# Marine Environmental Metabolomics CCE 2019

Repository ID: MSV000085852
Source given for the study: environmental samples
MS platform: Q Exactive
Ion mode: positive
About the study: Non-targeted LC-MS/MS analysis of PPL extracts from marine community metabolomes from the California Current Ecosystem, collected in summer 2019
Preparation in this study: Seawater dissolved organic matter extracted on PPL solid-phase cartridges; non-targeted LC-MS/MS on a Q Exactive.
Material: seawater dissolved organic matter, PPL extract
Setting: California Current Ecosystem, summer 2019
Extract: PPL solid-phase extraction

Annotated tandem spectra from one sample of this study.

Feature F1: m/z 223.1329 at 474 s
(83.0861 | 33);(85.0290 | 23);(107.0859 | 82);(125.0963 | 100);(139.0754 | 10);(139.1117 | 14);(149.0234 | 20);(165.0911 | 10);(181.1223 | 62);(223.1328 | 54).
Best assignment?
Ion formula C13H19O3+; adduct and structure open.
Fragment ions: 83.0861 = C6H11+ loss of C7H8O3 | 85.0290 = C4H5O2+ loss of C9H14O | 107.0859 = C8H11+ loss of C5H8O3 | 125.0963 = C8H13O+ loss of C5H6O2 | 139.0754 = C8H11O2+ loss of C5H8O | 139.1117 = C9H15O+ loss of C4H4O2 | 165.0911 = C10H13O2+ loss of C3H6O | 181.1223 = C11H17O2+ loss of C2H2O | 223.1328 = precursor

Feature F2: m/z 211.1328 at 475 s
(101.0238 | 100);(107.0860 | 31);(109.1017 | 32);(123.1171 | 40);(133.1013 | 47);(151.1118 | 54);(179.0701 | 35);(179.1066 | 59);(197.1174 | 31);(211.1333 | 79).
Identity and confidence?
Ion formula C12H19O3+; adduct and structure open.
Fragment ions: 101.0238 = C4H5O3+ loss of C8H14 | 107.0860 = C8H11+ loss of C4H8O3 | 109.1017 = C8H13+ loss of C4H6O3 | 123.1171 = C9H15+ loss of C3H4O3 | 151.1118 = C10H15O+ loss of C2H4O2 | 179.1066 = C11H15O2+ loss of CH4O | 197.1174 = C11H17O3+ loss of CH2 | 211.1333 = precursor

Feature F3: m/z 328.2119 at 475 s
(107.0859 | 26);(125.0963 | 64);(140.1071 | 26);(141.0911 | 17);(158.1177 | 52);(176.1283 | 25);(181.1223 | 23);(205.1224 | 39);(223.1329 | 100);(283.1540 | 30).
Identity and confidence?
Ion formula C17H30NO5+; adduct and structure open.
Fragment ions: 107.0859 = C8H11+ | 125.0963 = C8H13O+ | 141.0911 = C8H13O2+ loss of C9H17NO3 | 158.1177 = C8H16NO2+ loss of C9H14O3 | 176.1283 = C8H18NO3+ loss of C9H12O2 | 181.1223 = C11H17O2+ loss of C6H13NO3 | 223.1329 = C13H19O3+ loss of C4H11NO2 | 283.1540 = C15H23O5+ loss of C2H7N

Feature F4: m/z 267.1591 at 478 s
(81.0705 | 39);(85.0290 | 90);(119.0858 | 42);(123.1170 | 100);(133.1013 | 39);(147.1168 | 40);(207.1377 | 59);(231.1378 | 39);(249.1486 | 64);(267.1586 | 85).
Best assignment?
Ion formula C15H23O4+; adduct and structure open.
Fragment ions: 81.0705 = C6H9+ loss of C9H14O4 | 85.0290 = C4H5O2+ loss of C11H18O2 | 119.0858 = C9H11+ loss of C6H12O4 | 123.1170 = C9H15+ loss of C6H8O4 | 147.1168 = C11H15+ loss of C4H8O4 | 207.1377 = C13H19O2+ loss of C2H4O2 | 231.1378 = C15H19O2+ loss of 2 H2O | 249.1486 = C15H21O3+ loss of H2O | 267.1586 = precursor

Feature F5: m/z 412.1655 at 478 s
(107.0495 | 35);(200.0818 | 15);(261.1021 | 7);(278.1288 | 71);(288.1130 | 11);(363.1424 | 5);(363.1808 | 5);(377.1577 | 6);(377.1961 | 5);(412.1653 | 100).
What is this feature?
Coelenteramide, O=C(Cc1ccc(O)cc1)Nc1ncc(-c2ccc(O)cc2)nc1Cc1ccccc1; C25H21N3O3, [M+H]+. No standard was run.
Fragment ions: 107.0495 = C7H7O+ hydroxybenzyl | 200.0818 = C11H10N3O+ | 261.1021 = C17H13N2O+ from *c1ncc(-c2ccc(O)cc2)nc1Cc1ccccc1 | 278.1288 = C17H16N3O+ from *Nc1ncc(-c2ccc(O)cc2)nc1Cc1ccccc1 | 412.1653 = precursor
Chance of each structure for C25H21N3O3 [M+H]+: Coelenteramide, O=C(Cc1ccc(O)cc1)Nc1ncc(-c2ccc(O)cc2)nc1Cc1ccccc1 (0.97) | none of these (0.03)
